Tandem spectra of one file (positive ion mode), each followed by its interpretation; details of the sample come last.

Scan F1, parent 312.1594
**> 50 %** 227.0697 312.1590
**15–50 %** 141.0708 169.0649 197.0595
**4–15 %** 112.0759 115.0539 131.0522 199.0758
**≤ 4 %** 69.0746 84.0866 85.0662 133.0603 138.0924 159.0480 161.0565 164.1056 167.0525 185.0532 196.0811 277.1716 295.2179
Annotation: The ion is C19H22NO3+. RT 0.7 min.
Assigned peaks: 312.1590: C19H22NO3+ precursor; 227.0697: C14H11O3+ loss of C5H11N; 199.0758: C13H11O2+ loss of C6H11NO; 197.0595: C13H9O2+ loss of C6H13NO; 169.0649: C12H9O+ loss of C7H13NO2; 141.0708: C11H9+ loss of C8H13NO3; 115.0539: C9H7+ loss of C10H15NO3; 112.0759: C6H10NO+

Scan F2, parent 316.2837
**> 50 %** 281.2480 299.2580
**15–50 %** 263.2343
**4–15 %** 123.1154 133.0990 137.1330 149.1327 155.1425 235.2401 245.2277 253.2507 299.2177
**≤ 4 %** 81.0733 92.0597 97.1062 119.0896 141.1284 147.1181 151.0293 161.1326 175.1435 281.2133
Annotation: C18H38NO3+; most likely C18H34O3 as [M+NH4]+. No structure assigned. Likely class: Fatty Acyls. RT 1.0 min.
Candidates for C18H34O3 [M+NH4]+, with the chance of each: 10-Oxooctadecanoic acid, CCCCCCCCC(=O)CCCCCCCCC(=O)O: 0.19; FA 18:1+1O, CCCCCCCCC1OC1CCCCCCCC(=O)O: 0.13; 9-Oxooctadecanoic acid, CCCCCCCCCC(=O)CCCCCCCC(=O)O: 0.10; 8-oxo-octadecanoic acid, CCCCCCCCCCC(=O)CCCCCCC(=O)O: 0.03; 12-Oxooctadecanoic acid, CCCCCCC(=O)CCCCCCCCCCC(=O)O: 0.03; none of these: 0.52
Assigned peaks: 299.2580: C18H35O3+ loss of NH3; 281.2480: C18H33O2+ loss of H2O + NH3; 245.2277: C18H29+ loss of H9NO3; 155.1425: C10H19O+ loss of C8H19NO2; 149.1327: C11H17+ loss of C7H21NO3; 137.1330: C10H17+ loss of C8H21NO3

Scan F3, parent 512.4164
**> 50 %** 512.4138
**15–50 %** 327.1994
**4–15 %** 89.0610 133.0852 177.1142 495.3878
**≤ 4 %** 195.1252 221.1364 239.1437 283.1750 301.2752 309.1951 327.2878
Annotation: C26H58NO8+; most likely C26H54O8 as [M+NH4]+. No structure assigned. RT 1.6 min.
Candidates for C26H54O8 [M+NH4]+, with the chance of each: Dodecylheptaglycol, CCCCCCCCCCCCOCCOCCOCCOCCOCCOCCOCCO: 0.18; CCCCCCCCCCC(C)OCCOCCOCCOCCOCCOCCOCCO (in silico): 0.07; CCCCCCCC(CCCC)OCCOCCOCCOCCOCCOCCOCCO: 0.06; none of these: 0.69
Assigned peaks: 512.4138: C26H58NO8+ precursor; 495.3878: C26H55O8+ loss of NH3; 327.1994: C14H31O8+ loss of C12H27N; 283.1750: C12H27O7+; 133.0852: C6H13O3+; 89.0610: C4H9O2+

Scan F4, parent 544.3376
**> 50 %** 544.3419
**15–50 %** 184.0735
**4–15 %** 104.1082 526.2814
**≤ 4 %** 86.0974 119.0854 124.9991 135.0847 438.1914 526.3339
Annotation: Lipid: LPC 20:4 (C28H50NO7P, [M+H]+). The chain is known only by its carbons and double bonds. RT 1.2 min.
Assigned peaks: 544.3419: C28H51NO7P+ precursor; 526.3339: C28H49NO6P+ loss of H2O; 184.0735: C5H15NO4P+; 124.9991: C2H6O4P+; 119.0854: C9H11+; 104.1082: C5H14NO+; 86.0974: C5H12N+

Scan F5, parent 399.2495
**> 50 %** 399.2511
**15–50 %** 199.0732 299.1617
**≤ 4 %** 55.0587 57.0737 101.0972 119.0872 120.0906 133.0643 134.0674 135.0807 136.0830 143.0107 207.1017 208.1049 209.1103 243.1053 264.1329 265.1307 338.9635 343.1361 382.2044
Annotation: Tentative: Tri(butoxyethyl)phosphate (C18H39O7P, [M+H]+), C(CC)COCCOP(=O)(OCCOCCCC)OCCOCCCC, or a close isomer. The isomer CCCCOC(C)OP(=O)(OC(C)OCCCC)OC(C)OCCCC fits about as well. RT 1.1 min.
Assigned peaks: 399.2511: C18H40O7P+ precursor; 299.1617: C12H28O6P+ loss of C6H12O; 199.0732: C6H16O5P+; 143.0107: C2H8O5P+; 101.0972: C6H13O+

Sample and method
Organism: Homo sapiens
This injection: material: white adipose tissue; method: positive ion mode; time: 7 days; dose: 1 uM
Project: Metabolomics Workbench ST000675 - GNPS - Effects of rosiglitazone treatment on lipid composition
